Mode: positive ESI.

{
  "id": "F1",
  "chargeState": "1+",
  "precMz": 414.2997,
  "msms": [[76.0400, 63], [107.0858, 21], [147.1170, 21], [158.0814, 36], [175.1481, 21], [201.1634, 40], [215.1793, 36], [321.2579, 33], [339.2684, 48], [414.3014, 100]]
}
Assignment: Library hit: Glycoursodeoxycholic acid; C26H43NO5; [M+H-2H2O]+; N(CC(=O)O)C(=O)CCC(C)C1CCC2C3C(O)CC4CC(O)CCC4(C)C3CCC12C. No standard was run, so an isomer is possible. Elutes at 6.1 min.
Annotated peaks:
- 76.0400 C2H6NO2+
- 107.0858 C8H11+
- 147.1170 C11H15+
- 158.0814 C7H12NO3+ from *C(C)CCC(=O)NCC(=O)O
- 175.1481 C13H19+
- 201.1634 C15H21+
- 215.1793 C16H23+
- 321.2579 C24H33+ (C2H7NO3 lost)
- 339.2684 C24H35O+ (C2H5NO2 lost)
- 414.3014 C26H40NO3+ (precursor)

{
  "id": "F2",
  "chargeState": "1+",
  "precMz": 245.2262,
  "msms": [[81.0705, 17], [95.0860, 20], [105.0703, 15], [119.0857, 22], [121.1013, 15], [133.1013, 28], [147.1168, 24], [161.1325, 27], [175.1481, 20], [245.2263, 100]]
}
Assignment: Ion formula C18H29+; adduct and structure open. Estimated probability 1.00. Elutes at 6.5 min.
Annotated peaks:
- 81.0705 C6H9+
- 95.0860 C7H11+
- 105.0703 C8H9+
- 119.0857 C9H11+
- 121.1013 C9H13+
- 133.1013 C10H13+
- 147.1168 C11H15+ (C7H14 lost)
- 161.1325 C12H17+ (C6H12 lost)
- 175.1481 C13H19+ (C5H10 lost)
- 245.2263 C18H29+ (precursor)

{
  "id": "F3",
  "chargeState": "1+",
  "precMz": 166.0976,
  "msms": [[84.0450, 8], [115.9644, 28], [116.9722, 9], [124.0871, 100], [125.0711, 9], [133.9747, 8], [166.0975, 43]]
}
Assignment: Likely formula C8H11N3O ([M+H]+, ion C8H12N3O+). Estimated probability 0.93. Elutes at 7.2 min.
Annotated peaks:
- 84.0450 C4H6NO+ (C4H6N2 lost)
- 124.0871 C6H10N3+ (C2H2O lost)
- 125.0711 C6H9N2O+ (C2H3N lost)
- 166.0975 C8H12N3O+ (precursor)

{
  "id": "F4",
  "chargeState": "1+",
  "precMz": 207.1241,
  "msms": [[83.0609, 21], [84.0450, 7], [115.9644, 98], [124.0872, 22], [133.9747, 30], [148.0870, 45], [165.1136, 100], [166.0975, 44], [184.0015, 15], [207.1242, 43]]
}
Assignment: Ion formula C10H15N4O+; adduct and structure open. Estimated probability 0.95. Elutes at 7.3 min.
Annotated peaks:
- 83.0609 C4H7N2+
- 84.0450 C4H6NO+
- 124.0872 C6H10N3+ (C4H5NO lost)
- 148.0870 C8H10N3+ (C2H5NO lost)
- 165.1136 C8H13N4+ (C2H2O lost)
- 166.0975 C8H12N3O+ (C2H3N lost)
- 207.1242 C10H15N4O+ (precursor)

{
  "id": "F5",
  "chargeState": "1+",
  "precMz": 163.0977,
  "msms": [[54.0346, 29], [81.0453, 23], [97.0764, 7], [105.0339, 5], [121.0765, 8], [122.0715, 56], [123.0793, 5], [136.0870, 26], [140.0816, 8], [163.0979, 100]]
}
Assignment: Ion formula C8H11N4+; adduct and structure open. Estimated probability 1.00. Elutes at 7.7 min.
Annotated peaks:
- 54.0346 C3H4N+
- 81.0453 C4H5N2+ (C4H6N2 lost)
- 97.0764 C5H9N2+ (C3H2N2 lost)
- 121.0765 C7H9N2+ (CH2N2 lost)
- 122.0715 C6H8N3+ (C2H3N lost)
- 136.0870 C7H10N3+ (HCN lost)
- 163.0979 C8H11N4+ (precursor)

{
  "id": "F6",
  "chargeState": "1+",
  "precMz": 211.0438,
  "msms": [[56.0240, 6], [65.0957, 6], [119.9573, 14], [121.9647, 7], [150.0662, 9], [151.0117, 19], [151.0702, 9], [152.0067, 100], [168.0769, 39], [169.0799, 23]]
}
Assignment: Unknown. Elutes at 7.7 min.

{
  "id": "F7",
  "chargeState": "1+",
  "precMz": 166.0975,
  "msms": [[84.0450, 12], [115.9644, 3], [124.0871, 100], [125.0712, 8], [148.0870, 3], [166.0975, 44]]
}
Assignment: Likely formula C8H11N3O ([M+H]+, ion C8H12N3O+). Likely class: Organonitrogen compounds. Estimated probability 0.99. Elutes at 8.0 min.
Possible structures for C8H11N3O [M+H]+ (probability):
- N-(2,5-dimethylpyrimidin-4-yl)acetamide, CC(=O)Nc1nc(C)ncc1C (in silico) (0.08)
- N-(2,6-dimethylpyrimidin-4-yl)acetamide, CC(=O)Nc1cc(C)nc(C)n1 (in silico) (0.06)
- N-(4,6-dimethylpyrimidin-2-yl)acetamide, CC(=O)Nc1nc(C)cc(C)n1 (0.06)
- none of these (0.80)
Annotated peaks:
- 84.0450 C4H6NO+ (C4H6N2 lost)
- 124.0871 C6H10N3+ (C2H2O lost)
- 125.0712 C6H9N2O+ (C2H3N lost)
- 166.0975 C8H12N3O+ (precursor)

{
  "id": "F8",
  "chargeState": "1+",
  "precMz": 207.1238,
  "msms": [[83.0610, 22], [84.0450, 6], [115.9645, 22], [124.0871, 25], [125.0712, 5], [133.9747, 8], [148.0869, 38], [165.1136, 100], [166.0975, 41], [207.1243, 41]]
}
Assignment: Ion formula C10H15N4O+; adduct and structure open. Estimated probability 1.00. Elutes at 8.1 min.
Annotated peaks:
- 83.0610 C4H7N2+
- 84.0450 C4H6NO+
- 124.0871 C6H10N3+ (C4H5NO lost)
- 125.0712 C6H9N2O+ (C4H6N2 lost)
- 148.0869 C8H10N3+ (C2H5NO lost)
- 165.1136 C8H13N4+ (C2H2O lost)
- 166.0975 C8H12N3O+ (C2H3N lost)
- 207.1243 C10H15N4O+ (precursor)

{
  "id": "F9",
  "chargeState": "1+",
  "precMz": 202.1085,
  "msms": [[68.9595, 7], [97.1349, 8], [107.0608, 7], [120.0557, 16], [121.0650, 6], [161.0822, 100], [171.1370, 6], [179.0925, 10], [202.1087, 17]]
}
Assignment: Ion formula C10H12N5+; adduct and structure open. Estimated probability 0.99. Elutes at 8.3 min.
Annotated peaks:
- 107.0608 C6H7N2+ (C4H5N3 lost)
- 120.0557 C6H6N3+ (C4H6N2 lost)
- 161.0822 C8H9N4+ (C2H3N lost)
- 202.1087 C10H12N5+ (precursor)

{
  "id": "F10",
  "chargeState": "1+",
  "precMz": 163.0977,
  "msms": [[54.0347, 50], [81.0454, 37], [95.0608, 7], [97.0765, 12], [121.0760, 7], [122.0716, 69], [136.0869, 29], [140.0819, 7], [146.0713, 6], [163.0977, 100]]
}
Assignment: Ion formula C8H11N4+; adduct and structure open. Estimated probability 1.00. Elutes at 8.5 min.
Annotated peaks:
- 54.0347 C3H4N+
- 81.0454 C4H5N2+ (C4H6N2 lost)
- 95.0608 C5H7N2+ (C3H4N2 lost)
- 97.0765 C5H9N2+ (C3H2N2 lost)
- 121.0760 C7H9N2+ (CH2N2 lost)
- 122.0716 C6H8N3+ (C2H3N lost)
- 136.0869 C7H10N3+ (HCN lost)
- 146.0713 C8H8N3+ (NH3 lost)
- 163.0977 C8H11N4+ (precursor)

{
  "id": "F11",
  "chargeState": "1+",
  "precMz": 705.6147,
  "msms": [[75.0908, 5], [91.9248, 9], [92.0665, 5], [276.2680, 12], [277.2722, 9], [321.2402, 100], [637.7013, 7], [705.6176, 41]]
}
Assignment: No annotation. Elutes at 9.9 min.

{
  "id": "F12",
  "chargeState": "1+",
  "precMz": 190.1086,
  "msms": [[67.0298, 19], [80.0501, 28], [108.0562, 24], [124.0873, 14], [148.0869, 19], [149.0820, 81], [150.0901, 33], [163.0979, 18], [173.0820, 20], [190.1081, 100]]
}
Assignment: Ion formula C9H12N5+; adduct and structure open. Estimated probability 0.99. Elutes at 10.0 min.
Annotated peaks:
- 67.0298 C3H3N2+
- 80.0501 C5H6N+
- 108.0562 C5H6N3+ (C4H6N2 lost)
- 124.0873 C6H10N3+ (C3H2N2 lost)
- 148.0869 C8H10N3+ (CH2N2 lost)
- 149.0820 C7H9N4+ (C2H3N lost)
- 150.0901 C7H10N4+•
- 163.0979 C8H11N4+ (HCN lost)
- 173.0820 C9H9N4+ (NH3 lost)
- 190.1081 C9H12N5+ (precursor)

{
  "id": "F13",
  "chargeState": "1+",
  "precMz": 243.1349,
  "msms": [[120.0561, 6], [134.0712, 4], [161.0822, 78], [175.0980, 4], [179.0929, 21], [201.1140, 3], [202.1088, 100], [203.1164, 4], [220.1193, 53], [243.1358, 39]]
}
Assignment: Ion formula C12H15N6+; adduct and structure open. This ion alone may not settle the call. Estimated probability 0.98. Elutes at 10.0 min.
Annotated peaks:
- 120.0561 C6H6N3+
- 134.0712 C7H8N3+
- 161.0822 C8H9N4+ (C4H6N2 lost)
- 202.1088 C10H12N5+ (C2H3N lost)
- 243.1358 C12H15N6+ (precursor)

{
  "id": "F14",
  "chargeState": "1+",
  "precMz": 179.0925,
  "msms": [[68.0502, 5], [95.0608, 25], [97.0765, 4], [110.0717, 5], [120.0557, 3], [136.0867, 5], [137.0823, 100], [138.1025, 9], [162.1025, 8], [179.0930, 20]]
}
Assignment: Ion formula C8H11N4O+; adduct and structure open. Estimated probability 0.96. Elutes at 10.0 min.
Annotated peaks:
- 68.0502 C4H6N+
- 95.0608 C5H7N2+ (C3H4N2O lost)
- 97.0765 C5H9N2+ (C3H2N2O lost)
- 110.0717 C5H8N3+ (C3H3NO lost)
- 136.0867 C7H10N3+ (HNCO lost)
- 137.0823 C6H9N4+ (C2H2O lost)
- 179.0930 C8H11N4O+ (precursor)

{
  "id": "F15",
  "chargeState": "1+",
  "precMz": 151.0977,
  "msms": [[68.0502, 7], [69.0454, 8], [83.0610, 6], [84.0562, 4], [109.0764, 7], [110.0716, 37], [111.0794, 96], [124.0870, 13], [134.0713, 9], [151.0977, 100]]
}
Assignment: Ion formula C7H11N4+; adduct and structure open. Estimated probability 0.99. Elutes at 10.0 min.
Annotated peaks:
- 68.0502 C4H6N+ (C3H5N3 lost)
- 69.0454 C3H5N2+ (C4H6N2 lost)
- 83.0610 C4H7N2+ (C3H4N2 lost)
- 84.0562 C3H6N3+ (C4H5N lost)
- 109.0764 C6H9N2+ (CH2N2 lost)
- 110.0716 C5H8N3+ (C2H3N lost)
- 124.0870 C6H10N3+ (HCN lost)
- 134.0713 C7H8N3+ (NH3 lost)
- 151.0977 C7H11N4+ (precursor)

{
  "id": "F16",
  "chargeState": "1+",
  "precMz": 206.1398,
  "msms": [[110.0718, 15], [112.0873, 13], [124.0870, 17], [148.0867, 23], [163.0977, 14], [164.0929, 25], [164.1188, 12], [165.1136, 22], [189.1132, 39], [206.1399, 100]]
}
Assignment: Ion formula C10H16N5+; adduct and structure open. Estimated probability 0.97. Elutes at 10.0 min.
Annotated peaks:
- 110.0718 C5H8N3+ (C5H8N2 lost)
- 112.0873 C5H10N3+ (C5H6N2 lost)
- 124.0870 C6H10N3+ (C4H6N2 lost)
- 148.0867 C8H10N3+ (C2H6N2 lost)
- 163.0977 C8H11N4+ (C2H5N lost)
- 164.0929 C7H10N5+ (C3H6 lost)
- 164.1188 C9H14N3+ (CH2N2 lost)
- 165.1136 C8H13N4+ (C2H3N lost)
- 189.1132 C10H13N4+ (NH3 lost)
- 206.1399 C10H16N5+ (precursor)

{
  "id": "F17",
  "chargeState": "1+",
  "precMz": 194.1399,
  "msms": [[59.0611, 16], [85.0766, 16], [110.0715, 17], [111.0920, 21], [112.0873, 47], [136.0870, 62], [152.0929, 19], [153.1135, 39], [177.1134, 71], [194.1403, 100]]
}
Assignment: Ion formula C9H16N5+; adduct and structure open. Estimated probability 1.00. Elutes at 10.0 min.
Annotated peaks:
- 59.0611 C2H7N2+
- 85.0766 C4H9N2+
- 110.0715 C5H8N3+ (C4H8N2 lost)
- 111.0920 C6H11N2+ (C3H5N3 lost)
- 112.0873 C5H10N3+ (C4H6N2 lost)
- 136.0870 C7H10N3+ (C2H6N2 lost)
- 152.0929 C6H10N5+ (C3H6 lost)
- 153.1135 C7H13N4+ (C2H3N lost)
- 194.1403 C9H16N5+ (precursor)

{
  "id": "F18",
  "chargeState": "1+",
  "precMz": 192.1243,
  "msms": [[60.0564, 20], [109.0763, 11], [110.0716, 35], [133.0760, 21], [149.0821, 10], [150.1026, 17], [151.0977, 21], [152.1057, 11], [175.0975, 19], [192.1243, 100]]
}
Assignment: Ion formula C9H14N5+; adduct and structure open. Estimated probability 1.00. Elutes at 10.3 min.
Annotated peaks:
- 109.0763 C6H9N2+ (C3H5N3 lost)
- 110.0716 C5H8N3+ (C4H6N2 lost)
- 133.0760 C8H9N2+ (CH5N3 lost)
- 149.0821 C7H9N4+ (C2H5N lost)
- 150.1026 C8H12N3+ (CH2N2 lost)
- 151.0977 C7H11N4+ (C2H3N lost)
- 152.1057 C7H12N4+•
- 175.0975 C9H11N4+ (NH3 lost)
- 192.1243 C9H14N5+ (precursor)

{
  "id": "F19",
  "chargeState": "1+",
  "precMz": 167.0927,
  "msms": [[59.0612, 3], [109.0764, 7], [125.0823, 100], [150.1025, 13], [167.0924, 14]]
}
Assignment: Likely formula C7H10N4O ([M+H]+, ion C7H11N4O+). Likely class: Organonitrogen compounds. Estimated probability 0.94. Elutes at 10.3 min.
Possible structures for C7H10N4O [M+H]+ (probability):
- CC(=O)Nc1nc(C)nc(C)n1 (in silico) (0.06)
- CC(=O)Nc1nnc(C)c(C)n1 (in silico) (0.05)
- N-[6-(methylamino)pyrimidin-4-yl]acetamide, CNc1cc(NC(C)=O)ncn1 (0.04)
- none of these (0.85)
Annotated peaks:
- 109.0764 C6H9N2+ (CH2N2O lost)
- 125.0823 C5H9N4+ (C2H2O lost)
- 167.0924 C7H11N4O+ (precursor)

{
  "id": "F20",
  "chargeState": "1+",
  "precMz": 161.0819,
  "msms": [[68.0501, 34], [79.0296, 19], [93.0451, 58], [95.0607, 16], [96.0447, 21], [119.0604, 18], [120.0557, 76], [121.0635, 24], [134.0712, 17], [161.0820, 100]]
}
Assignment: Ion formula C8H9N4+; adduct and structure open. Estimated probability 1.00. Elutes at 10.3 min.
Annotated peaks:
- 68.0501 C4H6N+ (C4H3N3 lost)
- 79.0296 C4H3N2+ (C4H6N2 lost)
- 93.0451 C5H5N2+ (C3H4N2 lost)
- 95.0607 C5H7N2+ (C3H2N2 lost)
- 119.0604 C7H7N2+ (CH2N2 lost)
- 120.0557 C6H6N3+ (C2H3N lost)
- 121.0635 C6H7N3+•
- 134.0712 C7H8N3+ (HCN lost)
- 161.0820 C8H9N4+ (precursor)

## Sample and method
Source: Homo sapiens
Mass spectrometer: Q Exactive
Sample: method: C18 reverse phase, ESI positive, Q Exactive; treatment: anti-inflammatory diet; clinical group: rheumatoid arthritis; extract: methanol-water (1:1); material: feces; time: visit T1
Title: Pilot Anti-inflammatory Diet in Rheumatoid Arthritis Patients with Active Disease
